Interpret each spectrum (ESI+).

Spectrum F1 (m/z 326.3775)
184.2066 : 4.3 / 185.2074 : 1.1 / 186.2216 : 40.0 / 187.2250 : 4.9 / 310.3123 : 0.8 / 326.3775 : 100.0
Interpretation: [M]+ of C22H48N: Didecyl-dimethylammonium, CCCCCCCCCC[N+](C)(C)CCCCCCCCCC, or an isomer much like it. Confidence 0.95. It comes off at 4.6 min.
Structure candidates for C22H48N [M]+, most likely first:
  Didecyl-dimethylammonium, CCCCCCCCCC[N+](C)(C)CCCCCCCCCC (48%)
  other (52%)

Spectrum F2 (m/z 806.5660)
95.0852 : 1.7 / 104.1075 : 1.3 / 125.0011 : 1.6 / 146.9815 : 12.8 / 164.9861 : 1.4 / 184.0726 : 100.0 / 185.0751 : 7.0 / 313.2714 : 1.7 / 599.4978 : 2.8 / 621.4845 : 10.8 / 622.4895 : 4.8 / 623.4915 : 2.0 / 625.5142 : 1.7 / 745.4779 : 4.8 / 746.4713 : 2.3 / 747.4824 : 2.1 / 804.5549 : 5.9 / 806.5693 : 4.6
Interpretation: Ion C46H81NO8P+, likely [M+H]+ of C46H80NO8P; structure open. Confidence 0.94. It comes off at 4.8 min.

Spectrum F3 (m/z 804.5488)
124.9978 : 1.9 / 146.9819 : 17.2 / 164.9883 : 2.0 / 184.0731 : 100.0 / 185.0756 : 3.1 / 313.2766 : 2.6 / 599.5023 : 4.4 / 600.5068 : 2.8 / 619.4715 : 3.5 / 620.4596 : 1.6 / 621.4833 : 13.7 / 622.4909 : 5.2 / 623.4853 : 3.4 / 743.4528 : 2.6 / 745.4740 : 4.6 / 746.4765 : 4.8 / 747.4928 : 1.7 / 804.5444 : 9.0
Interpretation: Fragments: 745.4740 C43H70O8P+, 184.0731 C5H15NO4P+. [M+H]+ of PC 38:7, C46H78NO8P. Confidence 0.93. It comes off at 4.8 min.

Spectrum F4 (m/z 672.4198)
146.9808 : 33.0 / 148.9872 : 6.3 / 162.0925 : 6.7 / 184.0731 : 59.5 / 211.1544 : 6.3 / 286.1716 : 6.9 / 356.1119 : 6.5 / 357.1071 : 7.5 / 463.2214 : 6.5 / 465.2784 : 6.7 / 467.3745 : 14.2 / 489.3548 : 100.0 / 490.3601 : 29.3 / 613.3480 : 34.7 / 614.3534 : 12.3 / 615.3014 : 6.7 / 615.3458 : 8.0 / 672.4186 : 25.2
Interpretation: [M+Na]+ of PC 25:1;O, C33H64NO9P. Confidence 0.94. It comes off at 4.9 min.

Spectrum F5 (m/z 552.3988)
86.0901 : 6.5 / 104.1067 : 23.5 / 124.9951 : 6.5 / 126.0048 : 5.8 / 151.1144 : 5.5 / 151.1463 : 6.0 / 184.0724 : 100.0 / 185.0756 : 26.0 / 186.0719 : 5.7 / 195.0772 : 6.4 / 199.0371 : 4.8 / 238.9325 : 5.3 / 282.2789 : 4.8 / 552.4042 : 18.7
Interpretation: [M+H]+ of LPC 20:0, C28H58NO7P (rule-based lipid annotation). It comes off at 5.1 min.

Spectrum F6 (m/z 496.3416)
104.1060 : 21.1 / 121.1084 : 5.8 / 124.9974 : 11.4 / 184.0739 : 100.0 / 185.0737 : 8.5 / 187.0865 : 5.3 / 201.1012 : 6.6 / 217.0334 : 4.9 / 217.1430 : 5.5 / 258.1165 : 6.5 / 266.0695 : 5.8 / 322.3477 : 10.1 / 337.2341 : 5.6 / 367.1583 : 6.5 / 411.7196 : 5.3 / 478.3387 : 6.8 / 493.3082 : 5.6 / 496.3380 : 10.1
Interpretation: [M+H]+ of LPC 16:0, C24H50NO7P (rule-based lipid annotation). The spectrum gives chain length, not branching or attachment site. It comes off at 5.2 min.

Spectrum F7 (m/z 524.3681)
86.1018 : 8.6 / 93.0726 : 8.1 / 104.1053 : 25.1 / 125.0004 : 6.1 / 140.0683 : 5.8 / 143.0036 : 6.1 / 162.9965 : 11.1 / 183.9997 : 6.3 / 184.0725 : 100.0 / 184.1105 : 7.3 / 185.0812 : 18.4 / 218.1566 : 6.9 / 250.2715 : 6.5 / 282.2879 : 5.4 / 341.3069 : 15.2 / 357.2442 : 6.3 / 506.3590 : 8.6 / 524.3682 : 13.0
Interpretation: Fragments are those of a lysophosphatidylcholine. Mass fits LPC 18:0, C26H54NO7P, as [M+H]+. It comes off at 5.2 min.

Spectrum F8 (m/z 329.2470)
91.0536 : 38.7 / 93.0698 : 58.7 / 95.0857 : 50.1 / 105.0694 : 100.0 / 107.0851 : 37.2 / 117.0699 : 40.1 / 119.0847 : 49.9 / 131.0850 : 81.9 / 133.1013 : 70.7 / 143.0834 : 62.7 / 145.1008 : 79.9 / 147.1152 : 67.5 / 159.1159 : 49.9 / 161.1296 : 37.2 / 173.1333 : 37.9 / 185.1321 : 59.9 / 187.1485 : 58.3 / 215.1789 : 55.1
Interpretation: Composition C22H33O2+; not identified further. Class: Fatty Acyls. Confidence 1.00. It comes off at 5.4 min.

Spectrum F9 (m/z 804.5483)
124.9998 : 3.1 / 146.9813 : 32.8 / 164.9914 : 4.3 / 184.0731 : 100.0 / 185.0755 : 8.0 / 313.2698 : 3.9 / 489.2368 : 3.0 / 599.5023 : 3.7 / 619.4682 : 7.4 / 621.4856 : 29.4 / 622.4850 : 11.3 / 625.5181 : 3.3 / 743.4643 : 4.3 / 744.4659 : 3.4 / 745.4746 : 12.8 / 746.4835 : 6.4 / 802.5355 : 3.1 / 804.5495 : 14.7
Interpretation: Composition C44H80NNaO8P+; not identified further. Class: Glycerophospholipids. Confidence 0.98. It comes off at 5.5 min.

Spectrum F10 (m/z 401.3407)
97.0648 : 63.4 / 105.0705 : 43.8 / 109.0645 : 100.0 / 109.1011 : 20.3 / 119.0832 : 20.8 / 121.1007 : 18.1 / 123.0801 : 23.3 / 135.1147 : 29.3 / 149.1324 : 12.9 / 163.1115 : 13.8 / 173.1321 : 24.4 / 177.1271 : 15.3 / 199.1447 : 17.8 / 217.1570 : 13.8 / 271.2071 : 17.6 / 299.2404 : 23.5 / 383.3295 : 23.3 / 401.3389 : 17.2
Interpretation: Composition C27H45O2+; not identified further. Confidence 1.00. It comes off at 5.7 min.
Structure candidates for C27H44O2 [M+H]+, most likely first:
  25-epoxycholesterol, CC(CCC1OC1(C)C)C1CCC2C3CC=C4CC(O)CCC4(C)C3CCC12C (4%)
  alfacalcidol, C=C1C(=CC=C2CCCC3(C)C2CCC3C(C)CCCC(C)C)CC(O)CC1O (4%)
  Colestolone, CC(C)CCCC(C)C1CC(=O)C2=C3CCC4CC(O)CCC4(C)C3CCC21C (4%)
  3-oxocholest-4-en-26-ol, CC(CO)CCCC(C)C1CCC2C3CCC4=CC(=O)CCC4(C)C3CCC12C (3%)
  other (85%)

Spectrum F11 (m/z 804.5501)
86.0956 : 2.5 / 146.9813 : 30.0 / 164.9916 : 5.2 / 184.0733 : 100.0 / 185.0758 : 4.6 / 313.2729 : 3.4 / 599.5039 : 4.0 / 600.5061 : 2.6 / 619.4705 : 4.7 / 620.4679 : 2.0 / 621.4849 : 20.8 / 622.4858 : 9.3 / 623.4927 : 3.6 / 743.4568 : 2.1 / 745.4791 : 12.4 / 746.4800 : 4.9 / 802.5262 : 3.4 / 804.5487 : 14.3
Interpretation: [M+H]+ of PC 38:7, C46H78NO8P. Confidence 0.93. It comes off at 6.0 min.

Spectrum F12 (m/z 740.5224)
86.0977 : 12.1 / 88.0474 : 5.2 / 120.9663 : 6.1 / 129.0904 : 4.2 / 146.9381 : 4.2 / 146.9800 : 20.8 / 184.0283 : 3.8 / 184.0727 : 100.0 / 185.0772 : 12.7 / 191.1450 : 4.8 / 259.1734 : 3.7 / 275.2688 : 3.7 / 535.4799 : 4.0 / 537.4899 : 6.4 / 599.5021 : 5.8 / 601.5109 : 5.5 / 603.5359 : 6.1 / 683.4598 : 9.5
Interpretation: Composition C41H75NO8P+; not identified further. Confidence 0.92. It comes off at 6.6 min.

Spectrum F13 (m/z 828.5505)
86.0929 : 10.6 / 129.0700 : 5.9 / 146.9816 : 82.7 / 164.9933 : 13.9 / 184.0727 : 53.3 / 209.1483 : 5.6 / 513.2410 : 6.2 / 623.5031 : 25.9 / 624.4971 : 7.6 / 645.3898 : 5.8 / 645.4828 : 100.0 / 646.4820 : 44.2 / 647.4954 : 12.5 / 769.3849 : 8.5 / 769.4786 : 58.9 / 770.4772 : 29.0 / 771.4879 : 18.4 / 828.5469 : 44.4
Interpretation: Peaks explained: 771.4879 C43H73NaO8P+, 645.3898 C37H58O7P+, 624.4971 C40H66NO4+, 146.9816 C2H5NaO4P+, 129.0700 C10H9+. Composition C46H80NNaO8P+; not identified further. Confidence 0.98. It comes off at 6.7 min.

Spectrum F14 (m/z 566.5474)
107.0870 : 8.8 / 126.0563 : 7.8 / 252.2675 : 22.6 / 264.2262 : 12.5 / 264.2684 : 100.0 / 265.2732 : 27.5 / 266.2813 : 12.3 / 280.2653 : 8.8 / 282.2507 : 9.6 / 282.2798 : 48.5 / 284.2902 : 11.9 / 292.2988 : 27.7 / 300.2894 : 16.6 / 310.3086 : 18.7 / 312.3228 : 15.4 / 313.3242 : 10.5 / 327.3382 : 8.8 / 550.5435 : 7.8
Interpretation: Fragments are those of a ceramide. Mass fits Cer 18:1;O2/18:0, C36H71NO3, as [M+H]+. Double-bond positions are not determined. It comes off at 7.0 min.

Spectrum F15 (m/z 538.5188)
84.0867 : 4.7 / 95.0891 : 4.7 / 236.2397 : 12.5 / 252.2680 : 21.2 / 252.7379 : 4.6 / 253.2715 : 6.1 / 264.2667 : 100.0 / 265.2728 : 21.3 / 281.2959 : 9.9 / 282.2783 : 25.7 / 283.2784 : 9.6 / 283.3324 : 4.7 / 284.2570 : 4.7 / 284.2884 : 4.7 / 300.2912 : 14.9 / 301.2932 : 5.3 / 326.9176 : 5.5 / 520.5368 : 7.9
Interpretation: Cer 18:1;O2/16:0, C34H67NO3, [M+H]+; ceramide by its class-specific fragments. It comes off at 7.0 min.

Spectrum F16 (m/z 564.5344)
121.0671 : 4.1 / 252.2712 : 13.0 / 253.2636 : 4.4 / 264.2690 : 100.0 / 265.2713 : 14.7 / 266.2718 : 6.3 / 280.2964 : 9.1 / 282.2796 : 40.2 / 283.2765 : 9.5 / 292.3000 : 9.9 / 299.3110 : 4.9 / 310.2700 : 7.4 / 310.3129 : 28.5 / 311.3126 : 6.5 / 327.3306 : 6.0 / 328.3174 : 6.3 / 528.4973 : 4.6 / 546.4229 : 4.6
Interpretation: Lipid: Cer 18:1;O2/18:1 (C36H69NO3, [M+H]+). Double-bond positions are not determined. It comes off at 7.2 min.

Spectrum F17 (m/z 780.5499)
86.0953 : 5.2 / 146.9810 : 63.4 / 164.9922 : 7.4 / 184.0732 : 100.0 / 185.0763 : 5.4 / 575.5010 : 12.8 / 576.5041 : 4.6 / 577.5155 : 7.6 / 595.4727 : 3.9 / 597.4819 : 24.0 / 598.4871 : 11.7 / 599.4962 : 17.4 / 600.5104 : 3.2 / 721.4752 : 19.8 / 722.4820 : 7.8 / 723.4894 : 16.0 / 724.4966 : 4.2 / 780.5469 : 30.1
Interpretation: Composition C42H80NNaO8P+; not identified further. Confidence 0.98. It comes off at 7.2 min.

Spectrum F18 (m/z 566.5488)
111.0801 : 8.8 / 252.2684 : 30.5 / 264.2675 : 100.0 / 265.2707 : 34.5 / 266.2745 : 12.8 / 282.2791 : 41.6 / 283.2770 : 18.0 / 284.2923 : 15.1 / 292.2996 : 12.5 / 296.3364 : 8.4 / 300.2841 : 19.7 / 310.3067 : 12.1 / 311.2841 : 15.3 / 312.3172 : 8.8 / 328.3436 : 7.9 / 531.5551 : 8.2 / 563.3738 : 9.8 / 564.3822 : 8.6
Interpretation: Fragment formulas: 292.2996 C20H38N+, 284.2923 C18H38NO+, 282.2791 C18H36NO+, 264.2675 C18H34N+, 252.2684 C17H34N+, 111.0801 C7H11O+. ceramide; Cer 18:1;O2/18:0; C36H71NO3; [M+H]+. Double-bond positions are not determined. It comes off at 7.5 min.

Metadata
Species: Mus musculus
MS platform: impact
Genotype: ApoE knockout
Material: feces
Title: ApoE-Knockout Mice Hypoxia Antibiotics
Tags: Fecal, Mouse, Hypoxia
